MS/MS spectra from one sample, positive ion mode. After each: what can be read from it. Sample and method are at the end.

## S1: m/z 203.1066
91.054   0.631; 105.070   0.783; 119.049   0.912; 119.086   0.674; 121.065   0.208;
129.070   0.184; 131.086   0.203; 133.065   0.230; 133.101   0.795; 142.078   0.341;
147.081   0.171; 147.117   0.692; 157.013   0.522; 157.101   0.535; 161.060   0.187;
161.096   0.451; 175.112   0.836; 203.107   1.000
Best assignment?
The ion is C13H15O2+. Retention time: 552 s.
Fragment ions: 91.054 = C7H7+ | 105.070 = C8H9+ | 119.049 = C8H7O+ | 119.086 = C9H11+ | 121.065 = C8H9O+ | 129.070 = C10H9+ | 131.086 = C10H11+ | 133.065 = C9H9O+ | 133.101 = C10H13+ | 142.078 = C11H10+• | 147.081 = C10H11O+ | 147.117 = C11H15+ | 157.101 = C12H13+ | 161.060 = C10H9O2+ | 161.096 = C11H13O+ | 175.112 = C12H15O+ | 203.107 = precursor

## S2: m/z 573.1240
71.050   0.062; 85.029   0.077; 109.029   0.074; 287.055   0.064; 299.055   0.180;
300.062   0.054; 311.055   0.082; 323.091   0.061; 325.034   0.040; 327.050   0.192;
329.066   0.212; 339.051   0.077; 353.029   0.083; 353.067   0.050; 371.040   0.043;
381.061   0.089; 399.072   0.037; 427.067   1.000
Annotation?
Likely formula C27H24O14 ([M+H]+, ion C27H25O14+). Likely class: Flavonoids. Retention time: 554 s.
Fragment ions: 71.050 = C4H7O+ | 85.029 = C4H5O2+ | 109.029 = C6H5O2+ | 287.055 = C15H11O6+ | 299.055 = C16H11O6+ | 311.055 = C17H11O6+ | 323.091 = C19H15O5+ | 325.034 = C17H9O7+ | 327.050 = C17H11O7+ | 329.066 = C17H13O7+ | 339.051 = C18H11O7+ | 353.067 = C19H13O7+ | 371.040 = C18H11O9+ | 381.061 = C20H13O8+ | 427.067 = C21H15O10+

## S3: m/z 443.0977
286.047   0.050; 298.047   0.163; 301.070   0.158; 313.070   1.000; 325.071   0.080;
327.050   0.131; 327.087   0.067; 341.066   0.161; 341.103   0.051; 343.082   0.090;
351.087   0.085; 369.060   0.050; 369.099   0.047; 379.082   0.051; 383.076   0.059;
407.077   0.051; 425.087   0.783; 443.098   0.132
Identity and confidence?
The ion is C22H19O10+. Likely class: Flavonoids. Retention time: 555 s.
Fragment ions: 298.047 = C16H10O6+• | 301.070 = C16H13O6+ | 313.070 = C17H13O6+ | 325.071 = C18H13O6+ | 327.050 = C17H11O7+ | 327.087 = C18H15O6+ | 341.066 = C18H13O7+ | 341.103 = C19H17O6+ | 343.082 = C18H15O7+ | 351.087 = C20H15O6+ | 369.060 = C19H13O8+ | 369.099 = C20H17O7+ | 379.082 = C21H15O7+ | 383.076 = C20H15O8+ | 407.077 = C22H15O8+ | 425.087 = C22H17O9+ | 443.098 = precursor

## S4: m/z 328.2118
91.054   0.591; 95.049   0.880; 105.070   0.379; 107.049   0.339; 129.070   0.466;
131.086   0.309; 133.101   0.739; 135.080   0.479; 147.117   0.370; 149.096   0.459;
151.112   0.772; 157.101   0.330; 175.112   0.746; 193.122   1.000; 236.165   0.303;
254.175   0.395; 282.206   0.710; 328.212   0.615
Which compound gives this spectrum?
The ion is C17H30NO5+. Retention time: 557 s.
Fragment ions: 91.054 = C7H7+ | 95.049 = C6H7O+ | 105.070 = C8H9+ | 107.049 = C7H7O+ | 129.070 = C10H9+ | 131.086 = C10H11+ | 133.101 = C10H13+ | 135.080 = C9H11O+ | 147.117 = C11H15+ | 149.096 = C10H13O+ | 151.112 = C10H15O+ | 157.101 = C12H13+ | 175.112 = C12H15O+ | 193.122 = C12H17O2+ | 236.165 = C14H22NO2+ | 254.175 = C14H24NO3+ | 282.206 = C16H28NO3+ | 328.212 = precursor

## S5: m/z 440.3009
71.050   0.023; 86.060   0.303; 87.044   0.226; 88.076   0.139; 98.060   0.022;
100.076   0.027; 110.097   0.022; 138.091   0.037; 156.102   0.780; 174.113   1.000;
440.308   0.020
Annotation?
Tentative composition C24H42NO6+. Retention time: 558 s.
Fragment ions: 86.060 = C4H8NO+ | 87.044 = C4H7O2+ | 88.076 = C4H10NO+ | 156.102 = C8H14NO2+ | 174.113 = C8H16NO3+

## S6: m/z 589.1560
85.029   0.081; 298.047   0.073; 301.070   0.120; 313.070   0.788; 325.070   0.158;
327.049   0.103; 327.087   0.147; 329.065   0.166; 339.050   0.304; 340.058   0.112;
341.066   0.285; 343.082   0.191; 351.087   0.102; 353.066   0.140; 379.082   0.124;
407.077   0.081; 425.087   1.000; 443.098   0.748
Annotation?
Likely formula C28H28O14 ([M+H]+, ion C28H29O14+). Likely class: Flavonoids. Retention time: 559 s.
Fragment ions: 85.029 = C4H5O2+ | 301.070 = C16H13O6+ | 313.070 = C17H13O6+ | 325.070 = C18H13O6+ | 327.049 = C17H11O7+ | 327.087 = C18H15O6+ | 329.065 = C17H13O7+ | 339.050 = C18H11O7+ | 340.058 = C18H12O7+• | 341.066 = C18H13O7+ | 343.082 = C18H15O7+ | 351.087 = C20H15O6+ | 353.066 = C19H13O7+ | 379.082 = C21H15O7+ | 407.077 = C22H15O8+ | 425.087 = C22H17O9+ | 443.098 = C22H19O10+

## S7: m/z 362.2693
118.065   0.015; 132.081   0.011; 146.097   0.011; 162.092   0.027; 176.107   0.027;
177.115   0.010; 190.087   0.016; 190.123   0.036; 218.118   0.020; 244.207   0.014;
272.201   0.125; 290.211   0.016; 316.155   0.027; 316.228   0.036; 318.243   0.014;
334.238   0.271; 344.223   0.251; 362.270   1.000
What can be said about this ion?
The ion is C22H36NO3+. Retention time: 560 s.
Fragment ions: 118.065 = C8H8N+ | 146.097 = C10H12N+ | 162.092 = C10H12NO+ | 176.107 = C11H14NO+ | 190.087 = C11H12NO2+ | 190.123 = C12H16NO+ | 218.118 = C13H16NO2+ | 244.207 = C17H26N+ | 272.201 = C18H26NO+ | 290.211 = C18H28NO2+ | 316.228 = C20H30NO2+ | 318.243 = C20H32NO2+ | 334.238 = C20H32NO3+ | 362.270 = precursor

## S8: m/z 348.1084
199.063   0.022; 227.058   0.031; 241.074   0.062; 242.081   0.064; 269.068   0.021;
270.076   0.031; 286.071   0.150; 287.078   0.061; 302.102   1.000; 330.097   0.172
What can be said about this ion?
Best formula C17H17NO7 as [M+H]+; not identified further. Retention time: 562 s.
Fragment ions: 242.081 = C14H12NO3+ | 286.071 = C15H12NO5+ | 302.102 = C16H16NO5+ | 330.097 = C17H16NO6+

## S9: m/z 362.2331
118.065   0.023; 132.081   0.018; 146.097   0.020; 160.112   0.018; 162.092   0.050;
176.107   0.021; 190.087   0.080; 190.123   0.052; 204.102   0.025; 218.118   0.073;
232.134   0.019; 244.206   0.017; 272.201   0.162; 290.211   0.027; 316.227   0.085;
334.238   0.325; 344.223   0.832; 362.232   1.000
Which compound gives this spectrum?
The ion is C21H32NO4+. Retention time: 562 s.
Fragment ions: 162.092 = C10H12NO+ | 190.087 = C11H12NO2+ | 190.123 = C12H16NO+ | 218.118 = C13H16NO2+ | 272.201 = C18H26NO+ | 316.227 = C20H30NO2+ | 334.238 = C20H32NO3+ | 344.223 = C21H30NO3+ | 362.232 = precursor

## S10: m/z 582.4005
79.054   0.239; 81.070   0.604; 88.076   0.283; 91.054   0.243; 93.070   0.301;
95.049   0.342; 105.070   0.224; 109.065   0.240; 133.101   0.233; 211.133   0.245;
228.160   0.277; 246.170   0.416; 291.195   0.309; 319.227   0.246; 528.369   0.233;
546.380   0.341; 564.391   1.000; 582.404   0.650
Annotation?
The ion is C32H56NO8+. Retention time: 564 s.
Fragment ions: 79.054 = C6H7+ | 81.070 = C6H9+ | 88.076 = C4H10NO+ | 91.054 = C7H7+ | 93.070 = C7H9+ | 95.049 = C6H7O+ | 105.070 = C8H9+ | 109.065 = C7H9O+ | 133.101 = C10H13+ | 211.133 = C12H19O3+ | 228.160 = C12H22NO3+ | 246.170 = C12H24NO4+ | 291.195 = C18H27O3+ | 319.227 = C20H31O3+ | 528.369 = C32H50NO5+ | 546.380 = C32H52NO6+ | 564.391 = C32H54NO7+ | 582.404 = precursor

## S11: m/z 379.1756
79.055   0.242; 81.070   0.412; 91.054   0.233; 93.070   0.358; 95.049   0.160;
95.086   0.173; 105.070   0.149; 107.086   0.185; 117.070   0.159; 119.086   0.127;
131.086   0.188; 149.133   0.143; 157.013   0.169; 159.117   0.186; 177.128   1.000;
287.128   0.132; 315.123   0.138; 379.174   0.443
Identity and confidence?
The ion is C20H27O7+. Retention time: 569 s.
Fragment ions: 79.055 = C6H7+ | 81.070 = C6H9+ | 91.054 = C7H7+ | 93.070 = C7H9+ | 95.049 = C6H7O+ | 95.086 = C7H11+ | 105.070 = C8H9+ | 107.086 = C8H11+ | 117.070 = C9H9+ | 119.086 = C9H11+ | 131.086 = C10H11+ | 149.133 = C11H17+ | 157.013 = C6H5O5+ | 159.117 = C12H15+ | 177.128 = C12H17O+ | 287.128 = C17H19O4+ | 315.123 = C18H19O5+ | 379.174 = precursor

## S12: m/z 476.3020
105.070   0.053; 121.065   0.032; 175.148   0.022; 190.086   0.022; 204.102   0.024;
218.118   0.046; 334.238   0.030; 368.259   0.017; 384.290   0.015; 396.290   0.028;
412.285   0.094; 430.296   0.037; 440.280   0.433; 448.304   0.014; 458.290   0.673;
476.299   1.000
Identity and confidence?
The ion is C27H42NO6+. Retention time: 573 s.
Fragment ions: 105.070 = C8H9+ | 121.065 = C8H9O+ | 218.118 = C13H16NO2+ | 334.238 = C20H32NO3+ | 396.290 = C26H38NO2+ | 412.285 = C26H38NO3+ | 430.296 = C26H40NO4+ | 440.280 = C27H38NO4+ | 458.290 = C27H40NO5+ | 476.299 = precursor

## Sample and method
Organism listed for the study: Solanum lycopersicum
Acquired on: Q Exactive
Extract: methanol-water (1:1)
Method: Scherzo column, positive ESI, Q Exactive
Dataset: Tomato Endophyte Positive Mode
